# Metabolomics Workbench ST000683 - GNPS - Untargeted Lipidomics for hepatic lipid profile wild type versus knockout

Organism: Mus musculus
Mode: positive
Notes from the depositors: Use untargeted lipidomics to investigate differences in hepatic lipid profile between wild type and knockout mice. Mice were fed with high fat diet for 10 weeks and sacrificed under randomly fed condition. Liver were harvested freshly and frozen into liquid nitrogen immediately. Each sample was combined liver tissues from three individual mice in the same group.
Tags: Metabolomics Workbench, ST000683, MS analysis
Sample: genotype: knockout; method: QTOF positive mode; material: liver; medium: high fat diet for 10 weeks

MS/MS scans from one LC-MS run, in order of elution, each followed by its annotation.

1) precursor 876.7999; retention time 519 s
VS > 60 %: 876.7941 [C55H106NO6+ (precursor)]
S 25–60 %: 577.5173 [C37H69O4+],603.5319 [C39H71O4+]
M 5–25 %: 293.2115 [C18H29O3+],549.4846 [C35H65O4+],603.4570,605.4771,859.7015
W ≤ 5 %: 575.5099,576.5048,601.5210,602.5142,631.4892,841.6916
Which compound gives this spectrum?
Lipid: TG 52:2 (C55H102O6, [M+NH4]+). Sum composition; the individual chains are not resolved.

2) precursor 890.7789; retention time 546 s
VS > 60 %: 855.7418 [C55H99O6+]
S 25–60 %: 573.4879 [C37H65O4+],575.5035 [C37H67O4+],601.5185 [C39H69O4+],890.7761 [C55H104NO7+ (precursor)]
M 5–25 %: 577.5165 [C37H69O4+],591.4965 [C37H67O5+],599.5046,603.5305 [C39H71O4+],617.5132 [C39H69O5+],837.7319 [C55H97O5+],873.7536 [C55H101O7+]
Which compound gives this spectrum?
C55H104NO7+; most likely C55H100O7 as [M+NH4]+. No structure assigned.

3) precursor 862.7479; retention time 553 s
VS > 60 %: 862.7420 [C53H100NO7+ (precursor)]
S 25–60 %: 563.4656 [C35H63O5+],575.5025 [C37H67O4+],589.4814 [C37H65O5+],591.4960
M 5–25 %: 549.4860 [C35H65O4+],565.4811 [C35H65O5+],577.5164,603.5312,617.5130,827.7045,845.7197 [C53H97O7+]
W ≤ 5 %: 551.4974,571.4694
Annotation?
[M+NH4]+ of C53H96O7. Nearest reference: TG 50:3;O; the fit is partial.

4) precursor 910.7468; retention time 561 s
VS > 60 %: 910.7433 [C55H101NNaO7+ (precursor)]
M 5–25 %: 549.4890,575.5054,599.5037,637.4847 [C39H66NaO5+],875.7132,893.7264 [C55H98NaO7+]
W ≤ 5 %: 309.2224 [C22H29O+],313.2750 [C19H37O3+],551.5031,573.4894,577.5181,589.4849,639.4935 [C39H68NaO5+]
Best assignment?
Composition C55H101NNaO7+; not identified further. Another ion of the same compound would help confirm this.

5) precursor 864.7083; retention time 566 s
VS > 60 %: 864.7191
S 25–60 %: 591.4979 [C37H67O5+]
M 5–25 %: 545.4553 [C35H61O4+],551.5020 [C35H67O4+],565.4831 [C35H65O5+],567.4412 [C37H59O4+],569.4570 [C37H61O4+],571.4726 [C37H63O4+],577.5188 [C37H69O4+],597.4870 [C39H65O4+],847.6961
W ≤ 5 %: 593.4573 [C39H61O4+],595.4706 [C39H63O4+],829.7011 [C55H91NO4+•]
Which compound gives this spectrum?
Lipid: TG 52:8 (C55H90O6, [M+NH4]+).

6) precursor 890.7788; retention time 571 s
VS > 60 %: 577.5179 [C37H69O4+],591.4972 [C37H67O5+],617.5126 [C39H69O5+],873.7454
S 25–60 %: 571.4717,603.5345 [C39H71O4+]
M 5–25 %: 569.4567,575.5027 [C37H67O4+],593.5032,595.4736,597.4859,619.4777,621.4855,855.7362
Best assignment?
Composition C55H104NO7+; not identified further.

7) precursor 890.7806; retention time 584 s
VS > 60 %: 577.5167 [C37H69O4+],591.4968 [C37H67O5+],617.5093 [C39H69O5+]
S 25–60 %: 545.4549 [C35H61O4+],623.5020,873.7431
M 5–25 %: 313.2728 [C19H37O3+],547.4719 [C35H63O4+],573.4857 [C37H65O4+],575.5034 [C37H67O4+],599.5021,603.5327 [C39H71O4+],855.7420 [C55H99O6+],872.7822
What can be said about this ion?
Composition C55H104NO7+; not identified further.

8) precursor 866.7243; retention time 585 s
VS > 60 %: 521.4547 [C33H61O4+],866.7197 [C55H96NO6+ (precursor)]
S 25–60 %: 595.4706 [C39H63O4+],599.5015 [C39H67O4+],849.6950 [C55H93O6+]
M 5–25 %: 545.4559 [C35H61O4+],547.4710 [C35H63O4+],569.4556 [C37H61O4+],571.4706 [C37H63O4+],573.4876 [C37H65O4+],575.5020 [C37H67O4+],593.4564 [C39H61O4+],601.5166 [C39H69O4+],621.4866 [C41H65O4+]
Best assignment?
triacylglycerol; TG 52:7; C55H92O6; [M+NH4]+.

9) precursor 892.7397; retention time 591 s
VS > 60 %: 547.4698 [C35H63O4+],892.7402 [C57H98NO6+ (precursor)]
S 25–60 %: 575.5015 [C37H67O4+],577.5172 [C37H69O4+],593.5116 [C37H69O5+],601.5171 [C39H69O4+],619.5157 [C38H69NO5+•],875.7217
M 5–25 %: 571.4711 [C37H63O4+],573.4863 [C37H65O4+],595.4700 [C39H63O4+],621.4865 [C41H65O4+],623.5014 [C41H67O4+],647.5007 [C43H67O4+]
What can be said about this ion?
Composition C57H98NO6+; not identified further.

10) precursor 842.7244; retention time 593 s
VS > 60 %: 575.5005 [C37H67O4+],842.7192 [C53H96NO6+ (precursor)]
S 25–60 %: 545.4556 [C35H61O4+],569.4551 [C37H61O4+],825.6954 [C53H93O6+]
M 5–25 %: 233.1904 [C16H25O+],521.4561 [C33H61O4+],523.4709 [C33H63O4+],543.4393 [C35H59O4+],549.4862 [C35H65O4+],571.4702 [C37H63O4+],573.4861 [C37H65O4+],577.5167 [C37H69O4+],597.4865 [C39H65O4+]
What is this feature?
triacylglycerol; TG 50:5; C53H92O6; [M+NH4]+.

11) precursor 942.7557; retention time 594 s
VS > 60 %: 942.7533 [C61H100NO6+ (precursor)]
M 5–25 %: 313.2725 [C19H37O3+],597.4865 [C39H65O4+],621.4866 [C41H65O4+],623.5025 [C41H67O4+],669.4871 [C45H65O4+],925.7320 [C61H97O6+]
W ≤ 5 %: 311.2389 [C22H31O+],577.5201 [C37H69O4+],595.4691 [C39H63O4+],599.5021 [C39H67O4+],605.5479 [C39H73O4+],643.5276 [C41H71O5+],907.7722
What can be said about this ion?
Lipid: TG 58:11 (C61H96O6, [M+NH4]+).

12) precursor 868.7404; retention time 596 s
VS > 60 %: 549.4871 [C35H65O4+],868.7358 [C55H98NO6+ (precursor)]
S 25–60 %: 547.4722 [C35H63O4+],571.4720 [C37H63O4+],573.4874 [C37H65O4+],575.5027 [C37H67O4+],595.4719 [C39H63O4+],597.4872 [C39H65O4+],601.5188 [C39H69O4+],851.7112 [C55H95O6+]
M 5–25 %: 285.2262,569.4570 [C37H61O4+],599.5039 [C39H67O4+],623.5040 [C41H67O4+]
Best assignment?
Level 3: TG 52:6 | C55H94O6 | [M+NH4]+. Only the total of carbons and double bonds is known.

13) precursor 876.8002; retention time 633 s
VS > 60 %: 577.5159 [C37H69O4+],603.5309 [C39H71O4+],876.7991 [C55H106NO6+ (precursor)]
M 5–25 %: 265.2518 [C18H33O+],575.5028 [C37H67O4+],578.5279,578.9053,579.0952,579.2737,604.5537 [C35H74NO6+],605.5295,859.7758 [C55H103O6+],874.0071
W ≤ 5 %: 339.2893 [C21H39O3+]
What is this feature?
Level 3: TG 52:2 | C55H102O6 | [M+NH4]+.

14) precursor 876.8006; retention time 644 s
VS > 60 %: 577.5163 [C37H69O4+],603.5317 [C39H71O4+]
S 25–60 %: 876.7979 [C55H106NO6+ (precursor)]
M 5–25 %: 265.2528 [C18H33O+],575.5026 [C37H67O4+],578.5270,579.5278,605.5419,859.7740 [C55H103O6+]
W ≤ 5 %: 339.2896,579.0930,874.0031
Identity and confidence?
[M+NH4]+ of TG 52:2, C55H102O6 (rule-based lipid annotation). Sum composition; the individual chains are not resolved.

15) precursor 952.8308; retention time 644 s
VS > 60 %: 952.8307 [C61H110NO6+ (precursor)]
S 25–60 %: 607.5640 [C39H75O4+]
M 5–25 %: 605.5480 [C39H73O4+],623.5022 [C41H67O4+],651.5327 [C43H71O4+],653.5450,679.5659 [C45H75O4+],935.8051 [C61H107O6+]
W ≤ 5 %: 293.2259 [C22H29+],311.2370 [C22H31O+],313.2720 [C19H37O3+],577.5172 [C37H69O4+],603.5315 [C39H71O4+],631.5667 [C41H75O4+]
What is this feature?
Lipid: TG 58:6 (C61H106O6, [M+NH4]+).

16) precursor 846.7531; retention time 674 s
VS > 60 %: 846.7537 [C53H100NO6+ (precursor)]
S 25–60 %: 573.4861 [C37H65O4+],575.5024 [C37H67O4+]
M 5–25 %: 547.4689 [C35H63O4+],547.5444 [C37H71O2+],549.4866 [C35H65O4+],601.5155 [C39H69O4+],829.7258 [C53H97O6+]
W ≤ 5 %: 517.5013 [C35H65O2+],549.5572 [C37H73O2+],551.4973,573.5588 [C39H73O2+],575.5665,577.5177 [C37H69O4+]
What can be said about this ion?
Lipid: TG 50:3 (C53H96O6, [M+NH4]+).

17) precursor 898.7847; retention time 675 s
VS > 60 %: 898.7814 [C57H104NO6+ (precursor)]
M 5–25 %: 575.4993 [C37H67O4+],577.5182 [C37H69O4+],599.5015 [C39H67O4+],601.5187 [C39H69O4+],625.5182 [C41H69O4+],881.7568 [C57H101O6+]
W ≤ 5 %: 287.2382 [C20H31O+],313.2733 [C19H37O3+],339.2888 [C21H39O3+],576.5062,603.5315 [C39H71O4+],627.5317 [C41H71O4+],863.7437 [C57H99O5+]
Which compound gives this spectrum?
Lipid: TG 54:5 (C57H100O6, [M+NH4]+). Only the total of carbons and double bonds is known.

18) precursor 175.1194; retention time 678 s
VS > 60 %: 175.1190 [C6H15N4O2+ (precursor)]
S 25–60 %: 70.0668
M 5–25 %: 60.0579,116.0705 [C5H10NO2+ (*CCCC(N)C(=O)O)],130.0970 [C5H12N3O+],158.0917 [C6H12N3O2+]
W ≤ 5 %: 71.0504 [C4H7O+],72.0834,112.0868 [C5H10N3+],157.1089 [C6H13N4O+]
Identity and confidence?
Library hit: Arginine; C6H14N4O2; [M+H]+; N=C(N)NCCCC(N)C(=O)O.
